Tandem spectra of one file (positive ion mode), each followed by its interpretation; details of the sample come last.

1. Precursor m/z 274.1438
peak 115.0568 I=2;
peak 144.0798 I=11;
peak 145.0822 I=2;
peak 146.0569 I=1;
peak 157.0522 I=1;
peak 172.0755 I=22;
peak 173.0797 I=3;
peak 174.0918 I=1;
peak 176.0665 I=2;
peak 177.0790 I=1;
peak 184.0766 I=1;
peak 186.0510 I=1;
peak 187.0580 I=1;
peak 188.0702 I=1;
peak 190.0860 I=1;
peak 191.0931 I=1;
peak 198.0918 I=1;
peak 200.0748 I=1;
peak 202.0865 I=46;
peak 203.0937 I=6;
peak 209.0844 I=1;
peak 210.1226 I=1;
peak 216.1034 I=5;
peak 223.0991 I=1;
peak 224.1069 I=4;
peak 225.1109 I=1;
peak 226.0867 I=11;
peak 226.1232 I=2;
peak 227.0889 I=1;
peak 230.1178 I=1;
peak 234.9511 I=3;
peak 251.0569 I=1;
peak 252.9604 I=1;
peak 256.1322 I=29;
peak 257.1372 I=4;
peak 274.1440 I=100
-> Ion C16H20NO3+, likely [M+H]+ of C16H19NO3; structure open. Retention time: 111 s.
Assigned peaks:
  m/z 144.0798 C10H10N+
  m/z 172.0755 C11H10NO+
  m/z 202.0865 C12H12NO2+ (C4H8O lost)
  m/z 224.1069 C15H14NO+ (CH6O2 lost)
  m/z 226.0867 C14H12NO2+ (C2H8O lost)
  m/z 226.1232 C15H16NO+ (CH4O2 lost)
  m/z 256.1322 C16H18NO2+ (H2O lost)
  m/z 274.1440 C16H20NO3+ (precursor)
Structure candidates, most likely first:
  COc1c(CC2OC2(C)C)c(=O)n(C)c2ccccc12 as [M+H]+: 14%
  Edulinine, COc1c(CC(O)C(C)(C)O)c(=O)n(C)c2ccccc12 as [M+H-H2O]+: 11%
  Orijanone, COc1c(CC(=O)C(C)C)c(=O)n(C)c2ccccc12 as [M+H]+: 11%
  COc1c2c(nc3c(C)cccc13)OC(C(C)(C)O)C2 as [M+H]+ (in silico): 6%
  none of these: 58%

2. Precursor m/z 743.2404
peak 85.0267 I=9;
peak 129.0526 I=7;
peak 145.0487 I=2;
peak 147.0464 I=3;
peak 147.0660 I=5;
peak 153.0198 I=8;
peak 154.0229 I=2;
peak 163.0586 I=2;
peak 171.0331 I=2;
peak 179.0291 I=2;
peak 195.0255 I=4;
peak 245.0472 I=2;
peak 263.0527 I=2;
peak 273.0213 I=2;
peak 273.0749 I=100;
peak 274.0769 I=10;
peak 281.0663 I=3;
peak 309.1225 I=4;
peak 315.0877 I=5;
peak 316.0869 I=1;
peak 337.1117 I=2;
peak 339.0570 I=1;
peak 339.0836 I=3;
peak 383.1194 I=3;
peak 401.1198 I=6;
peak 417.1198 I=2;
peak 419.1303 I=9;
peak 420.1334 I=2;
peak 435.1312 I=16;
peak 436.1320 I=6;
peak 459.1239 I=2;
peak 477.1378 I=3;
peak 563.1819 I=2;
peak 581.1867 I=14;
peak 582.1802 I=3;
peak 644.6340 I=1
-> Ion C33H43O19+, likely [M+H]+ of C33H42O19; structure open. Class: Flavonoids. Retention time: 115 s.
Assigned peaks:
  m/z 85.0267 C4H5O2+
  m/z 129.0526 C6H9O3+
  m/z 273.0749 C15H13O5+
  m/z 315.0877 C10H19O11+
  m/z 401.1198 C21H21O8+
  m/z 419.1303 C21H23O9+
  m/z 435.1312 C14H27O15+

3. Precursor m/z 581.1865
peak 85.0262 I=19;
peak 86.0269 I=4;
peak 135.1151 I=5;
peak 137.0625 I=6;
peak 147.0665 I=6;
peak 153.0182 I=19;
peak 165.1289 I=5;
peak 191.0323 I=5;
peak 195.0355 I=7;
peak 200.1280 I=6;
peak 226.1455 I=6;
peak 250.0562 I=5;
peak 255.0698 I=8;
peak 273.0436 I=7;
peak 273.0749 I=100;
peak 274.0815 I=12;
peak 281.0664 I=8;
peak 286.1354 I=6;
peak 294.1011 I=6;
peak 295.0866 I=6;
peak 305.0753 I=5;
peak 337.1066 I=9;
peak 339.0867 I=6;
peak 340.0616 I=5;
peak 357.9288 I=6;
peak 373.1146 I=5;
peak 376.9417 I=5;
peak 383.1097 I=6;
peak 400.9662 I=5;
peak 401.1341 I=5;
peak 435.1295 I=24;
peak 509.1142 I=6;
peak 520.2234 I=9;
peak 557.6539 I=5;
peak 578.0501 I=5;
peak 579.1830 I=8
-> Composition C27H33O14+; not identified further. Class: Flavonoids. Retention time: 116 s.
Assigned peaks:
  m/z 135.1151 C10H15+
  m/z 153.0182 C7H5O4+
  m/z 191.0323 C10H7O4+
  m/z 255.0698 C8H15O9+
  m/z 273.0436 C7H13O11+
  m/z 273.0749 C15H13O5+
  m/z 281.0664 C13H13O7+
  m/z 337.1066 C20H17O5+
  m/z 339.0867 C19H15O6+
  m/z 383.1097 C21H19O7+
  m/z 401.1341 C25H21O5+
  m/z 435.1295 C21H23O10+

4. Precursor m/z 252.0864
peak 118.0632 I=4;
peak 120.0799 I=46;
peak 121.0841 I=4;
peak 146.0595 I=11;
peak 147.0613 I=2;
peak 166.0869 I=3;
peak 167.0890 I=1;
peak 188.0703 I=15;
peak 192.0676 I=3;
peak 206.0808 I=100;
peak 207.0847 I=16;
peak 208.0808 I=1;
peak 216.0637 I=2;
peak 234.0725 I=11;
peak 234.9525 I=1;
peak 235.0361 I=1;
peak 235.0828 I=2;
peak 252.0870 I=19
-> Composition C12H14NO5+; not identified further. Retention time: 118 s.
Assigned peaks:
  m/z 120.0799 C8H10N+
  m/z 146.0595 C9H8NO+
  m/z 188.0703 C11H10NO2+ (CH2O2 + H2O lost)
  m/z 206.0808 C11H12NO3+ (CH2O2 lost)
  m/z 252.0870 C12H14NO5+ (precursor)

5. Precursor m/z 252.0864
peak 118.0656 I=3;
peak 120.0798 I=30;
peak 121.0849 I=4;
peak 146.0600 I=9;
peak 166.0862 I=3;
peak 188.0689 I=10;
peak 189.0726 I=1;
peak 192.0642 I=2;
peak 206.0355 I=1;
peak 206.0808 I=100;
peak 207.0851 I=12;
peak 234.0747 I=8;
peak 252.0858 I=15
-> Composition C12H14NO5+; not identified further. Class: Carboxylic acids and derivatives. Retention time: 119 s.
Assigned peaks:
  m/z 120.0798 C8H10N+
  m/z 146.0600 C9H8NO+
  m/z 188.0689 C11H10NO2+ (CH2O2 + H2O lost)
  m/z 206.0808 C11H12NO3+ (CH2O2 lost)
  m/z 234.0747 C12H12NO4+ (H2O lost)
  m/z 252.0858 C12H14NO5+ (precursor)

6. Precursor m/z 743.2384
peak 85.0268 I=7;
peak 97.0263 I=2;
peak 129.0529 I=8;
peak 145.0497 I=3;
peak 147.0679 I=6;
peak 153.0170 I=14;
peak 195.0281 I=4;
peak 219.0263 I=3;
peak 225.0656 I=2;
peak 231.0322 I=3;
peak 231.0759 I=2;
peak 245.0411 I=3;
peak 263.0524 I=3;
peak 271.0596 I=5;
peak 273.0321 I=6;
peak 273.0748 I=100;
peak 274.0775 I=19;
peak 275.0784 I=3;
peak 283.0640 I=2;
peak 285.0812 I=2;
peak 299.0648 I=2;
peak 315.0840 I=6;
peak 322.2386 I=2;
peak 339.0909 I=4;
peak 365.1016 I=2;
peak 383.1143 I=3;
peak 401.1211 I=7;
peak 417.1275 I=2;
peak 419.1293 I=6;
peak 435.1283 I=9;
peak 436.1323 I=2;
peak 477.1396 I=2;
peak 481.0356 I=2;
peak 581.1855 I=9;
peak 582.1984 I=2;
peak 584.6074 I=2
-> Ion C33H43O19+, likely [M+H]+ of C33H42O19; structure open. Class: Flavonoids. Retention time: 121 s.
Assigned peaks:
  m/z 85.0268 C4H5O2+
  m/z 129.0529 C6H9O3+
  m/z 153.0170 C7H5O4+
  m/z 195.0281 C9H7O5+
  m/z 271.0596 C15H11O5+
  m/z 273.0748 C15H13O5+
  m/z 315.0840 C17H15O6+
  m/z 339.0909 C12H19O11+
  m/z 401.1211 C21H21O8+
  m/z 419.1293 C21H23O9+
  m/z 581.1855 C27H33O14+

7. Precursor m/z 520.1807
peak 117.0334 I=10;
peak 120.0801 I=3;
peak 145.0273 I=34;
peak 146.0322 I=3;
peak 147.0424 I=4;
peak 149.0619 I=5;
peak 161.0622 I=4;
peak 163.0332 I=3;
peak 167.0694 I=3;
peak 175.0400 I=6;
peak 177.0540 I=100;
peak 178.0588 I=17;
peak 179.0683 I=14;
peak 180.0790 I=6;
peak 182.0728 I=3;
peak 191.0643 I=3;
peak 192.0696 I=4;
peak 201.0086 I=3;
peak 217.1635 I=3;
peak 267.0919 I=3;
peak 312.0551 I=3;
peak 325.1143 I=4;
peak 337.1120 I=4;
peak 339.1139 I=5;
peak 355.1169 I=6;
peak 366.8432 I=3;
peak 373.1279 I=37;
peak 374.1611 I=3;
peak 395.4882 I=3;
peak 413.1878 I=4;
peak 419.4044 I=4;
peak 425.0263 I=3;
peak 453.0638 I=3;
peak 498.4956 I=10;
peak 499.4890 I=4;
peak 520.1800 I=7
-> Composition C25H30NO11+; not identified further. Class: Carboxylic acids and derivatives. Retention time: 125 s.
Assigned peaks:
  m/z 117.0334 C8H5O+
  m/z 145.0273 C9H5O2+
  m/z 177.0540 C10H9O3+
  m/z 179.0683 C10H11O3+
  m/z 180.0790 C13H10N+
  m/z 355.1169 C20H19O6+
  m/z 373.1279 C20H21O7+
  m/z 520.1800 C25H30NO11+ (precursor)

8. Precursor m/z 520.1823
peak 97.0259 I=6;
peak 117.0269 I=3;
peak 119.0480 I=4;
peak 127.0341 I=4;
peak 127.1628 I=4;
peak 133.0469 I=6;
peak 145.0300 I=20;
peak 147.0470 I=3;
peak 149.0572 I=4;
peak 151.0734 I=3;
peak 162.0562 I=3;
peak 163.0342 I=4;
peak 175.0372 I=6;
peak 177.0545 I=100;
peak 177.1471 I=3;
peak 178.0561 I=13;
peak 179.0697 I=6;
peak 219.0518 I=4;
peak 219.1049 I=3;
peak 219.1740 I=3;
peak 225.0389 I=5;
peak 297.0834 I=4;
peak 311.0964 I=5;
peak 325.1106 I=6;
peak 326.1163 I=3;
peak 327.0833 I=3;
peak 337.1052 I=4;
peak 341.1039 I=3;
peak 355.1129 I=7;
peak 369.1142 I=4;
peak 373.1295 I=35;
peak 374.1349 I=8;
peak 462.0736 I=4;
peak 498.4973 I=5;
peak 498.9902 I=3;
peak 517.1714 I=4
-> Ion C25H30NO11+, likely [M+H]+ of C25H29NO11; structure open. Class: Carboxylic acids and derivatives. Retention time: 129 s.
Assigned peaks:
  m/z 119.0480 C8H7O+
  m/z 175.0372 C10H7O3+
  m/z 177.0545 C10H9O3+
  m/z 179.0697 C10H11O3+
  m/z 225.0389 C10H9O6+
  m/z 311.0964 C11H19O10+
  m/z 325.1106 C12H21O10+
  m/z 355.1129 C20H19O6+
  m/z 369.1142 C17H21O9+
Structure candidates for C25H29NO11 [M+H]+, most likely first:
  COc1cc(C(O)C(CO)Oc2ccc(C=CC(=O)NC(CCC(=O)O)C(=O)O)cc2OC)ccc1O (in silico): 21%
  none of these: 79%

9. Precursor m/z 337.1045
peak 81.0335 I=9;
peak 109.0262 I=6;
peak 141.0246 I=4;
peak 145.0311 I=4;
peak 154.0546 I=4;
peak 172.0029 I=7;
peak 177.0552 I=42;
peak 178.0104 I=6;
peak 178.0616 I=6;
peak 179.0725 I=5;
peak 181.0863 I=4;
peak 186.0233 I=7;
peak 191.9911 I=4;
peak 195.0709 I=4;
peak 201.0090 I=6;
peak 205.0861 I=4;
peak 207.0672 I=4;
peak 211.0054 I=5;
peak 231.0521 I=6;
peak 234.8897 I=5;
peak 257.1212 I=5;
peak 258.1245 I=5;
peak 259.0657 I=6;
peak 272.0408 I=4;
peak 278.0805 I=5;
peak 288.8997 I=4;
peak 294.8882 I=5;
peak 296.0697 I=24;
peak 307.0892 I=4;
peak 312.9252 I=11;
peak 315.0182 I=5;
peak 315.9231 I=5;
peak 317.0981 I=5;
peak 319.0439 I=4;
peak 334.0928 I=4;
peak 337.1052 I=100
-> No annotation. Retention time: 134 s.

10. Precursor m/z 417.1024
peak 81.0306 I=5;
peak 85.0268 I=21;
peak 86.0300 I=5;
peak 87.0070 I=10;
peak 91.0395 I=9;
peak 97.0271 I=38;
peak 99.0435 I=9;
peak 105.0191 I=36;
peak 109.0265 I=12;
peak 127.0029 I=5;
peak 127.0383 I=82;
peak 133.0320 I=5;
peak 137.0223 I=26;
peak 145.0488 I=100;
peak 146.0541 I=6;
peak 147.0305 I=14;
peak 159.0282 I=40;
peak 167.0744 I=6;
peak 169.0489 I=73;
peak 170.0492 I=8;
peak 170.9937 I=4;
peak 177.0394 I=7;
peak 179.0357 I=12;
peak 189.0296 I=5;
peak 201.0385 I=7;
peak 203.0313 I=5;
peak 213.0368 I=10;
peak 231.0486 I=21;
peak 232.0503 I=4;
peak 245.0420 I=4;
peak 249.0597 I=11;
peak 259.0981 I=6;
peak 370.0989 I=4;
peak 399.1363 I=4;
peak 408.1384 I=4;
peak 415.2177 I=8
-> Ion C17H21O12+, likely [M+H]+ of C17H20O12; structure open. Retention time: 141 s.
Assigned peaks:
  m/z 85.0268 C4H5O2+
  m/z 87.0070 C3H3O3+
  m/z 91.0395 C3H7O3+
  m/z 97.0271 C5H5O2+
  m/z 99.0435 C5H7O2+
  m/z 105.0191 C3H5O4+
  m/z 109.0265 C6H5O2+
  m/z 127.0029 C5H3O4+
  m/z 127.0383 C6H7O3+
  m/z 137.0223 C7H5O3+
  m/z 145.0488 C6H9O4+
  m/z 159.0282 C6H7O5+
  m/z 169.0489 C8H9O4+
  m/z 177.0394 C6H9O6+
  m/z 201.0385 C8H9O6+
  m/z 203.0313 C11H7O4+
  m/z 213.0368 C9H9O6+
  m/z 231.0486 C9H11O7+
  m/z 249.0597 C9H13O8+

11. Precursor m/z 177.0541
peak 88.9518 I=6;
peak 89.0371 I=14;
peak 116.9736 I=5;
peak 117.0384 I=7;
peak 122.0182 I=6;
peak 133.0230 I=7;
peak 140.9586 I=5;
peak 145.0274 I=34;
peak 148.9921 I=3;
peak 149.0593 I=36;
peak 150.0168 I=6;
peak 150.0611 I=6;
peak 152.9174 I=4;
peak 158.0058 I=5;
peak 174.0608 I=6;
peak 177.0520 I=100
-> Composition C10H9O3+; not identified further. Possibly formed in the source. Retention time: 142 s.
Assigned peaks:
  m/z 89.0371 C7H5+ (C3H4O3 lost)
  m/z 145.0274 C9H5O2+ (CH4O lost)
  m/z 149.0593 C9H9O2+ (CO lost)
  m/z 177.0520 C10H9O3+ (precursor)

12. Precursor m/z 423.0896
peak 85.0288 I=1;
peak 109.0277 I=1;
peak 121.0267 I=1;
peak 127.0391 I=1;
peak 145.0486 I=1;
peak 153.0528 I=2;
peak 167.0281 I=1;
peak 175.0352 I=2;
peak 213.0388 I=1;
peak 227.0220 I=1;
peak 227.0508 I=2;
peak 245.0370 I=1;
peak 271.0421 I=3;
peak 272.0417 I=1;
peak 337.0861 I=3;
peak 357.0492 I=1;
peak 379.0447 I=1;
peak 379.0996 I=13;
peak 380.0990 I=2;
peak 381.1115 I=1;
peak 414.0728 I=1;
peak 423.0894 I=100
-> Ion C17H20NaO11+, likely [M+Na]+ of C17H20O11; structure open. Retention time: 146 s.
Assigned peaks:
  m/z 85.0288 C4H5O2+
  m/z 109.0277 C6H5O2+
  m/z 127.0391 C6H7O3+
  m/z 145.0486 C6H9O4+
  m/z 175.0352 C8H8NaO3+
  m/z 213.0388 C9H9O6+
  m/z 227.0508 C8H12NaO6+
  m/z 337.0861 C14H18NaO8+ (C3H2O3 lost)
  m/z 379.0996 C16H20NaO9+ (CO2 lost)
  m/z 423.0894 C17H20NaO11+ (precursor)
Structure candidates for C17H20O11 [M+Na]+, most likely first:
  COC(=O)c1ccccc1OC1OC(COC(=O)CC(=O)O)C(O)C(O)C1O (in silico): 21%
  none of these: 79%

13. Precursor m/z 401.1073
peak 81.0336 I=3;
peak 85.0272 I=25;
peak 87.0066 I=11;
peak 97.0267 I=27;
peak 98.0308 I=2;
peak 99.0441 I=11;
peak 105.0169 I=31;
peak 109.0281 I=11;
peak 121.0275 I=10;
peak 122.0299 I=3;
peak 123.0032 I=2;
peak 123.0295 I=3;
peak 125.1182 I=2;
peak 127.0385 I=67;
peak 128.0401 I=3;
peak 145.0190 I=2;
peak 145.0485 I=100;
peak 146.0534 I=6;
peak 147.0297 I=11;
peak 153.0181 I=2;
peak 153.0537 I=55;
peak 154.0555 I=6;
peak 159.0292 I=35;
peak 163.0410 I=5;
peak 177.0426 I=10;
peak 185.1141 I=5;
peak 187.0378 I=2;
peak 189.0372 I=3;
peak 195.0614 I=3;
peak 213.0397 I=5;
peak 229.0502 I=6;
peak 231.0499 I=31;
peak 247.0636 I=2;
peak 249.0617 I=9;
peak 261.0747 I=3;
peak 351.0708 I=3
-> Ion C17H21O11+, likely [M+H]+ of C17H20O11; structure open. Retention time: 147 s.
Assigned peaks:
  m/z 85.0272 C4H5O2+
  m/z 87.0066 C3H3O3+
  m/z 97.0267 C5H5O2+
  m/z 99.0441 C5H7O2+
  m/z 105.0169 C3H5O4+
  m/z 109.0281 C6H5O2+
  m/z 121.0275 C7H5O2+
  m/z 127.0385 C6H7O3+
  m/z 145.0485 C6H9O4+
  m/z 153.0537 C8H9O3+
  m/z 159.0292 C6H7O5+
  m/z 213.0397 C9H9O6+
  m/z 231.0499 C9H11O7+
Structure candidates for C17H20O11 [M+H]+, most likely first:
  COC(=O)c1ccccc1OC1OC(COC(=O)CC(=O)O)C(O)C(O)C1O (in silico): 18%
  none of these: 82%

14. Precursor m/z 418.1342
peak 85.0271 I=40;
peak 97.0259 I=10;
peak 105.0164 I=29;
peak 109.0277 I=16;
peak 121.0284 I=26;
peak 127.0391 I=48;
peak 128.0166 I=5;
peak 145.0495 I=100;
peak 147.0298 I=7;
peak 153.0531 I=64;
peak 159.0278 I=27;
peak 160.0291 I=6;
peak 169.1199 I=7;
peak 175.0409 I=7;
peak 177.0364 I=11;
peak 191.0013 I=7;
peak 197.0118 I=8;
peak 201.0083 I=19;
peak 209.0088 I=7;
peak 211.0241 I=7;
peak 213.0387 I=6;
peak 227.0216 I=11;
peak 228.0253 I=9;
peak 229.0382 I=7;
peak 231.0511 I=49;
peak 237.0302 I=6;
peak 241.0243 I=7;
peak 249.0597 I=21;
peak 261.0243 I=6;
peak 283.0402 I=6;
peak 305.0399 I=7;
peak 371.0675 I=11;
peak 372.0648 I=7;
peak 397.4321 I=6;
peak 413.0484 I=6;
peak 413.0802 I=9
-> Ion C17H24NO11+, likely [M+NH4]+ of C17H20O11; structure open. Class: Organooxygen compounds. Retention time: 148 s.
Assigned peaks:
  m/z 85.0271 C4H5O2+
  m/z 105.0164 C3H5O4+
  m/z 109.0277 C6H5O2+
  m/z 121.0284 C7H5O2+
  m/z 127.0391 C6H7O3+
  m/z 145.0495 C6H9O4+
  m/z 153.0531 C8H9O3+
  m/z 159.0278 C6H7O5+
  m/z 169.1199 C10H17O2+
  m/z 191.0013 C2H7O10+
  m/z 209.0088 C9H5O6+
  m/z 211.0241 C9H7O6+
  m/z 213.0387 C9H9O6+
  m/z 249.0597 C9H13O8+
  m/z 261.0243 C9H9O9+
Structure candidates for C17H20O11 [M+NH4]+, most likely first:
  COC(=O)c1ccccc1OC1OC(COC(=O)CC(=O)O)C(O)C(O)C1O (in silico): 11%
  none of these: 89%

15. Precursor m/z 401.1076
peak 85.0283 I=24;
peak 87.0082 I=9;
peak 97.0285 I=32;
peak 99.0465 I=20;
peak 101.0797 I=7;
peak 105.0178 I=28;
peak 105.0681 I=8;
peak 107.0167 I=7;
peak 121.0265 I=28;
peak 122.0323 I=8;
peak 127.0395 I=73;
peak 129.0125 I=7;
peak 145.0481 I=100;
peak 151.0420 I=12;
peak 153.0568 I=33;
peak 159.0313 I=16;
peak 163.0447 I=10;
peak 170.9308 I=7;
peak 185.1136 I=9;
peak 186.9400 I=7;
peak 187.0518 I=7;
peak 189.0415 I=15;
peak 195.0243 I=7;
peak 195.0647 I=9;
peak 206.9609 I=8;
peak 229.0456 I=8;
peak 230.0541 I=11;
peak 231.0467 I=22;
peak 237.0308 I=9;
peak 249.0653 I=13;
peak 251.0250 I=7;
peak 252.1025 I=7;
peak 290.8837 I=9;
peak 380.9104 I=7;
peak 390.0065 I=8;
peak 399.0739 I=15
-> Ion C17H21O11+, likely [M+H]+ of C17H20O11; structure open. Class: Organooxygen compounds. Retention time: 148 s.
Assigned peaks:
  m/z 85.0283 C4H5O2+
  m/z 87.0082 C3H3O3+
  m/z 97.0285 C5H5O2+
  m/z 105.0178 C3H5O4+
  m/z 105.0681 C8H9+
  m/z 121.0265 C7H5O2+
  m/z 127.0395 C6H7O3+
  m/z 145.0481 C6H9O4+
  m/z 195.0647 C10H11O4+
  m/z 231.0467 C9H11O7+
Structure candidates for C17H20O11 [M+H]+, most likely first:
  COC(=O)c1ccccc1OC1OC(COC(=O)CC(=O)O)C(O)C(O)C1O (in silico): 18%
  none of these: 82%

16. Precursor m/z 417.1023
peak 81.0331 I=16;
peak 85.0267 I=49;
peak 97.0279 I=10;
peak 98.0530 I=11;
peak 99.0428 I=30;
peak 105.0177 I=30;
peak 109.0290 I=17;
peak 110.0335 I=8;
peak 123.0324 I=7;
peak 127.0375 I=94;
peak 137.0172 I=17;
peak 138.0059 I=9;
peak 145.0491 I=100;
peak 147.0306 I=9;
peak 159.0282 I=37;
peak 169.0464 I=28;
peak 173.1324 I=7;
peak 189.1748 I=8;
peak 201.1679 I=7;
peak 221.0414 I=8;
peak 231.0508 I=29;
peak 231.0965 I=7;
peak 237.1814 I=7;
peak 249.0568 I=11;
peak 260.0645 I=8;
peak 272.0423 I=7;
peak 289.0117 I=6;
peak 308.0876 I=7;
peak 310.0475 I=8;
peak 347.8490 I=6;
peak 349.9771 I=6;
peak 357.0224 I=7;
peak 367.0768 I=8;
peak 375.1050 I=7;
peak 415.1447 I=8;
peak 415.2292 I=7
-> Ion C17H21O12+, likely [M+H]+ of C17H20O12; structure open. Retention time: 150 s.
Assigned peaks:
  m/z 81.0331 C5H5O+
  m/z 85.0267 C4H5O2+
  m/z 97.0279 C5H5O2+
  m/z 99.0428 C5H7O2+
  m/z 105.0177 C3H5O4+
  m/z 109.0290 C6H5O2+
  m/z 127.0375 C6H7O3+
  m/z 145.0491 C6H9O4+
  m/z 159.0282 C6H7O5+
  m/z 173.1324 C13H17+
  m/z 221.0414 C11H9O5+
  m/z 231.0508 C9H11O7+

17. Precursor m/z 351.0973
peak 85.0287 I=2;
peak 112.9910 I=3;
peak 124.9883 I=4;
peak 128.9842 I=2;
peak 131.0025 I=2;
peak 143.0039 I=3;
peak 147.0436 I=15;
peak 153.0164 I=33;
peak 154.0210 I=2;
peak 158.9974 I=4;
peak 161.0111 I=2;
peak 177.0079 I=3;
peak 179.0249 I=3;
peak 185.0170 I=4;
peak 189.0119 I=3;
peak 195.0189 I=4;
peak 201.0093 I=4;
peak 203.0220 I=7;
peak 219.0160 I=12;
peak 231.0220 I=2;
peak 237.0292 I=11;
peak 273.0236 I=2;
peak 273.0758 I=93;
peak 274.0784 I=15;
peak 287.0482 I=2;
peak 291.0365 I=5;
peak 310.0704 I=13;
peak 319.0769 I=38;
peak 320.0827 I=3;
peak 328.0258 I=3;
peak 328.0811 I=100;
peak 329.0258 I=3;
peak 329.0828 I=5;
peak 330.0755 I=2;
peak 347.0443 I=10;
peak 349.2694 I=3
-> Unknown. Retention time: 153 s.

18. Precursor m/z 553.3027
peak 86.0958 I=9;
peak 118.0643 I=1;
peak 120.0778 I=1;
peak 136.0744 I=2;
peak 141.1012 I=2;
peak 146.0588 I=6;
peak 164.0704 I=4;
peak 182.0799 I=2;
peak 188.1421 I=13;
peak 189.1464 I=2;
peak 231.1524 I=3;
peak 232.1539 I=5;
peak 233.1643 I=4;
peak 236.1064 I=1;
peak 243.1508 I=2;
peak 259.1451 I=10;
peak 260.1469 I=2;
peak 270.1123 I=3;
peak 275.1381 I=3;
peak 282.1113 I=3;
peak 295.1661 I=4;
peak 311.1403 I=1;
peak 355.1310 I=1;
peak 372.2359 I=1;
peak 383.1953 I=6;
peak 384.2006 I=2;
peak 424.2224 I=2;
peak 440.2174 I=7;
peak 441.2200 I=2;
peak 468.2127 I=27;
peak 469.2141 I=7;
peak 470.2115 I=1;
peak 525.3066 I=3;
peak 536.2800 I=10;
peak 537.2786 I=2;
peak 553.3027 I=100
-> Composition C30H41N4O6+; not identified further. Retention time: 162 s.
Assigned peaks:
  m/z 86.0958 C5H12N+
  m/z 118.0643 C8H8N+
  m/z 136.0744 C8H10NO+
  m/z 141.1012 C7H13N2O+
  m/z 146.0588 C9H8NO+
  m/z 164.0704 C9H10NO2+
  m/z 182.0799 C9H12NO3+
  m/z 188.1421 C13H18N+
  m/z 232.1539 C11H22NO4+
  m/z 233.1643 C14H21N2O+
  m/z 236.1064 C16H14NO+
  m/z 270.1123 C16H16NO3+
  m/z 275.1381 C15H19N2O3+
  m/z 282.1113 C17H16NO3+
  m/z 311.1403 C18H19N2O3+
  m/z 468.2127 C25H30N3O6+ (C5H11N lost)
  m/z 525.3066 C29H41N4O5+ (CO lost)
  m/z 553.3027 C30H41N4O6+ (precursor)

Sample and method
Organism or sample type: Citrus sinensis
Instrument: maXis 4G
Study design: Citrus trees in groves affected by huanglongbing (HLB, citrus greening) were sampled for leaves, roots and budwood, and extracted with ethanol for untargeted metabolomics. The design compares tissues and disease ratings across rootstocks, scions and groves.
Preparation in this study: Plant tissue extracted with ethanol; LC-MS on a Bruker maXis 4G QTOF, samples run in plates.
Health: Sick
Genotype: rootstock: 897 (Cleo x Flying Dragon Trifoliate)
Hlb disease rating: 4.5
Material: Budwood
Strain: Ruby Red
Study: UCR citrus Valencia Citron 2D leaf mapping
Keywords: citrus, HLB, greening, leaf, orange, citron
